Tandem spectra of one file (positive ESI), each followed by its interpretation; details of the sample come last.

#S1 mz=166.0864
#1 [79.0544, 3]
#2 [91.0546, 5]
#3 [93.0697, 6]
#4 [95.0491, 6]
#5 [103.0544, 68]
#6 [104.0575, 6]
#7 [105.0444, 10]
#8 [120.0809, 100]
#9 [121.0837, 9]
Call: C9H11NO2, seen as [M+H]+. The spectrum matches Phenylalanine, NC(Cc1ccccc1)C(=O)O (MSI level 2). Compound class: Organic acids and derivatives / Carboxylic acids and derivatives. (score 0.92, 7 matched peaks). Retention time: 0.5 min.
Assigned peaks: 120.0809 C8H10N+ phenylalanine immonium; 103.0544 C8H7+ (loss of CH5NO2); 95.0491 C6H7O+ (loss of C3H5NO); 93.0697 C7H9+ from *Cc1ccccc1; 91.0546 C7H7+ benzyl/tropylium; 79.0544 C6H7+ from *c1ccccc1

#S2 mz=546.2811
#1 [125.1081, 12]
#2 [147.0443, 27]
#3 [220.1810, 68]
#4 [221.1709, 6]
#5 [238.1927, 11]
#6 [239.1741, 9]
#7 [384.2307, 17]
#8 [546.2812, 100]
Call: No annotation. Retention time: 2.9 min.

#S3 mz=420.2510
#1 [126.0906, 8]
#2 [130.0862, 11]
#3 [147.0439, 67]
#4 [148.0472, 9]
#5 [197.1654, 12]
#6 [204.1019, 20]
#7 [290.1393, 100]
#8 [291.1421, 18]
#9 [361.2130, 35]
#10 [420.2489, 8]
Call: No annotation. Retention time: 3.7 min.

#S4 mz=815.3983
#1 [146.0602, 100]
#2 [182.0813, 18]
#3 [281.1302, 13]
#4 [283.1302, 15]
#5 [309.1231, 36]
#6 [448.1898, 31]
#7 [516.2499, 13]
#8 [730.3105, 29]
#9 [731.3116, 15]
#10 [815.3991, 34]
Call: Unassigned. Retention time: 4.3 min.

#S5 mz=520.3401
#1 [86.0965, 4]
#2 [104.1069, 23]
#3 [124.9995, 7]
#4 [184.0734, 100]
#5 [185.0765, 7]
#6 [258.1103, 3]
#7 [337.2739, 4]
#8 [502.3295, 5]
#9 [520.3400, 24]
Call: Lipid: LPC 18:2 (C26H50NO7P, [M+H]+). Retention time: 6.8 min.
Assigned peaks: 520.3400 C26H51NO7P+ precursor; 502.3295 C26H49NO6P+ (loss of H2O); 184.0734 C5H15NO4P+; 124.9995 C2H6O4P+; 104.1069 C5H14NO+

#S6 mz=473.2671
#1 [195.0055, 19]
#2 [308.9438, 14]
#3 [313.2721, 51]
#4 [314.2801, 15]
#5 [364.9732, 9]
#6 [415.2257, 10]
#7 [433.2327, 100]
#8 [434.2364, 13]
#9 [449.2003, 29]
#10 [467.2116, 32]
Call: No annotation. Retention time: 7.0 min.

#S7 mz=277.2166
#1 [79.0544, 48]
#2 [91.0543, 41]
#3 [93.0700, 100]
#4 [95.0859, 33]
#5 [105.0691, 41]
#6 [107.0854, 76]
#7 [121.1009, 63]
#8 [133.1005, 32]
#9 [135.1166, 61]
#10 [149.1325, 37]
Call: Composition C18H29O2+; not identified further. (p = 1.00). Retention time: 7.2 min.
Assigned peaks: 149.1325 C11H17+; 135.1166 C10H15+; 133.1005 C10H13+; 121.1009 C9H13+; 107.0854 C8H11+; 105.0691 C8H9+; 95.0859 C7H11+; 93.0700 C7H9+; 91.0543 C7H7+; 79.0544 C6H7+

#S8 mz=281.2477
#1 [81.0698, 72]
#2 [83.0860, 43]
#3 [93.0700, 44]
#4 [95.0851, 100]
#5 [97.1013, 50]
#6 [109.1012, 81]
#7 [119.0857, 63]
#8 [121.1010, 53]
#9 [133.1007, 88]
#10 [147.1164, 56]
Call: Composition C18H33O2+; not identified further. Class: Fatty Acyls. (p = 1.00). Retention time: 7.3 min.
Assigned peaks: 147.1164 C11H15+; 133.1007 C10H13+; 121.1010 C9H13+; 119.0857 C9H11+; 109.1012 C8H13+; 97.1013 C7H13+; 95.0851 C7H11+; 93.0700 C7H9+; 83.0860 C6H11+; 81.0698 C6H9+

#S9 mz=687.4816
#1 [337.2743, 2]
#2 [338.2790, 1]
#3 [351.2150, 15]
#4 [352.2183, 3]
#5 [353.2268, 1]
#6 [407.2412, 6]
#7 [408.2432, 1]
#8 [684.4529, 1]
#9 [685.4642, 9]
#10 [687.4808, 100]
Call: Not annotated. Retention time: 9.0 min.

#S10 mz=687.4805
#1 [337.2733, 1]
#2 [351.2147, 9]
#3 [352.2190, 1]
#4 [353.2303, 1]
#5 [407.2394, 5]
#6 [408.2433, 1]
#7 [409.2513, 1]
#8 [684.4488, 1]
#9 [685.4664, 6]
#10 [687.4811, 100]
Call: Unknown. Retention time: 9.1 min.

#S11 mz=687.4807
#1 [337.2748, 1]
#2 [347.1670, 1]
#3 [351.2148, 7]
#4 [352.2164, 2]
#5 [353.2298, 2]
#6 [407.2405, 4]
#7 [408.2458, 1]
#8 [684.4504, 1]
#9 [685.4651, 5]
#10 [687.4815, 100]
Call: Unknown. Retention time: 9.1 min.

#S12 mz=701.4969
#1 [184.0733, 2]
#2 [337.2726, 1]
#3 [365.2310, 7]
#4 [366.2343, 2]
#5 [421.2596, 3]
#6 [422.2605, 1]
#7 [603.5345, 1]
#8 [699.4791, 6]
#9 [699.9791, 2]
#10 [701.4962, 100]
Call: No confident match or formula. Retention time: 9.6 min.

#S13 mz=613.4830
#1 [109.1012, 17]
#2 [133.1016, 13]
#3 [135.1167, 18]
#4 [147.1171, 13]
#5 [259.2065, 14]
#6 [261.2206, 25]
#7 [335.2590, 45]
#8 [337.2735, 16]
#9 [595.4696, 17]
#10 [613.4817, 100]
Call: Ion C39H65O5+, likely [M+H]+ of C39H64O5; structure open. Class: Glycerolipids. (p = 0.95). Retention time: 9.7 min.
Assigned peaks: 613.4817 C39H65O5+ precursor; 595.4696 C39H63O4+ (loss of H2O); 337.2735 C21H37O3+; 335.2590 C21H35O3+; 261.2206 C18H29O+; 147.1171 C11H15+; 135.1167 C10H15+; 133.1016 C10H13+; 109.1012 C8H13+

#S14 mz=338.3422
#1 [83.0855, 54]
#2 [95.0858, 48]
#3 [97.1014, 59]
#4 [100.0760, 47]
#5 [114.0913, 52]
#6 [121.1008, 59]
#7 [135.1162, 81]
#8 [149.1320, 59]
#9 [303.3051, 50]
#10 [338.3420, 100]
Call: C22H43NO, seen as [M+H]+: FA 22:1 amide. Retention time: 9.7 min.
Assigned peaks: 338.3420 C22H44NO+ precursor; 303.3051 C22H39+ (loss of H2O + NH3); 149.1320 C11H17+; 135.1162 C10H15+; 121.1008 C9H13+; 114.0913 C6H12NO+; 100.0760 C5H10NO+; 97.1014 C7H13+; 95.0858 C7H11+; 83.0855 C6H11+

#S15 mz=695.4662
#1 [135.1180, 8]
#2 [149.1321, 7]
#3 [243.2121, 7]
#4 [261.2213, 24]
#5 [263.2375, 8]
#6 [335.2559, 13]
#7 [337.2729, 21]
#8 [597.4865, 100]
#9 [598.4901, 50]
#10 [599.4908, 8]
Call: Unassigned. Retention time: 10.9 min.

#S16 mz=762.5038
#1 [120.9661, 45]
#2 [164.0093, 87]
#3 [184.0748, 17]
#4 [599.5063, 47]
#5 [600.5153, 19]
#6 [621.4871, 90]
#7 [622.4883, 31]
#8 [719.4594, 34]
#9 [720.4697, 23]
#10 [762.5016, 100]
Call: Composition C41H74NNaO8P+; not identified further. Class: Glycerophospholipids. (p = 0.95). Retention time: 11.4 min.
Assigned peaks: 762.5016 C41H74NNaO8P+ precursor; 720.4697 C39H70NaO8P+•; 719.4594 C39H69NaO8P+ (loss of C2H5N); 184.0748 C12H10NO+

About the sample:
Source given for the study: food metagenome
Mass spectrometer: maXis
Preparation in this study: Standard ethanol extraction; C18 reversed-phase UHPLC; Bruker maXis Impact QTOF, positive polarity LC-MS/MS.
Study design: Global FoodOmics survey of grain, nut, seed and legume foods, each extracted with ethanol and profiled by untargeted LC-MS/MS. The runs compare food types; no intervention is applied.
Sample metadata: extract: ethanol; material: hemp seed; method: C18 RP-UHPLC, positive mode, maXis Impact
Data set: GFOP - Food - Plate11 grain nut
